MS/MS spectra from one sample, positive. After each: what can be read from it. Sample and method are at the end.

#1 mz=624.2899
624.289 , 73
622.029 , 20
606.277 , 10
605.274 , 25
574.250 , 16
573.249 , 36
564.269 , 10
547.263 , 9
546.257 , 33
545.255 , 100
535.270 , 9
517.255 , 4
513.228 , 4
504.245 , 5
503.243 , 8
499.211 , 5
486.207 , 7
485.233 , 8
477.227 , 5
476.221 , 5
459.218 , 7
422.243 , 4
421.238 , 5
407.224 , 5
Best formula C35H35F2N7O2 as [M+H]+; not identified further. It comes off at 9.2 min.
Fragment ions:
  624.289 precursor
  605.274 C35H33F2N7O+•
  573.249 C35H32FN5O2+•
  564.269 C33H32F2N7+
  517.255 C29H31F2N6O+
  513.228 C33H29N4O2+
  503.243 C32H31N4O2+
  499.211 C32H27N4O2+
  477.227 C30H29N4O2+

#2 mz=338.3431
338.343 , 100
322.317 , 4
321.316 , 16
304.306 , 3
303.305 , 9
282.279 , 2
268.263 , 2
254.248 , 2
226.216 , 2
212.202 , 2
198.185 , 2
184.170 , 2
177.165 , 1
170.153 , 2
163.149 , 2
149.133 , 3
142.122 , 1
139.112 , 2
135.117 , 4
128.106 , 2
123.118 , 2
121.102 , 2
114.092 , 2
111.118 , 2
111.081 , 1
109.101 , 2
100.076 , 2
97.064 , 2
Composition C22H44NO+; not identified further. (p = 1.00). It comes off at 10.1 min.
Fragment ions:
  338.343 precursor
  321.316 C22H41O+
  303.305 C22H39+
  282.279 C18H36NO+
  268.263 C17H34NO+
  254.248 C16H32NO+
  226.216 C14H28NO+
  212.202 C13H26NO+
  198.185 C12H24NO+
  184.170 C11H22NO+
  170.153 C10H20NO+
  163.149 C12H19+
  149.133 C11H17+
  142.122 C8H16NO+
  139.112 C9H15O+
  135.117 C10H15+
  128.106 C7H14NO+
  121.102 C9H13+
  114.092 C6H12NO+
  111.081 C7H11O+
  109.101 C8H13+
  100.076 C5H10NO+
  97.064 C6H9O+

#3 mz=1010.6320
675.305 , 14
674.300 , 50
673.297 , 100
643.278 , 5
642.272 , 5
No confident match or formula. It comes off at 10.1 min.

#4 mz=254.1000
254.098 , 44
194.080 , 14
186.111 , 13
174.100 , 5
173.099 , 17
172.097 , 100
Ion C10H17NNaO5+, likely [M+Na]+ of C10H17NO5; structure open. (p = 0.91). It comes off at 10.2 min.
Structure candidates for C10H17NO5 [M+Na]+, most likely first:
  2-[acetyl(2-acetyloxyethyl)amino]ethyl acetate, CC(=O)OCCN(CCOC(C)=O)C(C)=O, p=0.42
  (2-acetamido-3-acetyloxybutyl) acetate, CC(=O)NC(COC(C)=O)C(C)OC(C)=O, p=0.04
  CC(=O)OCC(COC(C)=O)N(C)C(C)=O (in silico), p=0.03
  other, p=0.51
Fragment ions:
  254.098 precursor
  194.080 C8H13NNaO3+
  172.097 C8H14NO3+

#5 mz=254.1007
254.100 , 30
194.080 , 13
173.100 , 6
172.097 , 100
Ion C10H17NNaO5+, likely [M+Na]+ of C10H17NO5; structure open. (p = 0.91). It comes off at 11.7 min.
Structure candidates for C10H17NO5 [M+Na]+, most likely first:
  2-[acetyl(2-acetyloxyethyl)amino]ethyl acetate, CC(=O)OCCN(CCOC(C)=O)C(C)=O, p=0.42
  (2-acetamido-3-acetyloxybutyl) acetate, CC(=O)NC(COC(C)=O)C(C)OC(C)=O, p=0.04
  CC(=O)OCC(COC(C)=O)N(C)C(C)=O (in silico), p=0.03
  other, p=0.51
Fragment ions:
  254.100 precursor
  194.080 C8H13NNaO3+
  172.097 C8H14NO3+

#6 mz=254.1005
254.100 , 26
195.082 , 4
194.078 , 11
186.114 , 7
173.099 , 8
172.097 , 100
Ion C10H17NNaO5+, likely [M+Na]+ of C10H17NO5; structure open. (p = 0.91). It comes off at 12.2 min.
Structure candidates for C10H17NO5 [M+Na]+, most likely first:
  2-[acetyl(2-acetyloxyethyl)amino]ethyl acetate, CC(=O)OCCN(CCOC(C)=O)C(C)=O, p=0.42
  (2-acetamido-3-acetyloxybutyl) acetate, CC(=O)NC(COC(C)=O)C(C)OC(C)=O, p=0.04
  CC(=O)OCC(COC(C)=O)N(C)C(C)=O (in silico), p=0.03
  other, p=0.51
Fragment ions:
  254.100 precursor
  194.078 C8H13NNaO3+
  172.097 C8H14NO3+

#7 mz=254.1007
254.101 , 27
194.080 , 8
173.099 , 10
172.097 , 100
Ion C10H17NNaO5+, likely [M+Na]+ of C10H17NO5; structure open. Class: Carboxylic acids and derivatives. (p = 0.91). It comes off at 12.3 min.
Structure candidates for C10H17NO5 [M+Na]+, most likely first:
  2-[acetyl(2-acetyloxyethyl)amino]ethyl acetate, CC(=O)OCCN(CCOC(C)=O)C(C)=O, p=0.42
  (2-acetamido-3-acetyloxybutyl) acetate, CC(=O)NC(COC(C)=O)C(C)OC(C)=O, p=0.04
  CC(=O)OCC(COC(C)=O)N(C)C(C)=O (in silico), p=0.03
  other, p=0.51
Fragment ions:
  254.101 precursor
  194.080 C10H12NO3+
  172.097 C8H14NO3+

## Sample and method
Sample origin: Cyanobacteria
Mass spectrometer: maXis
Data set: Cyanobacteria Plate 32 33 34
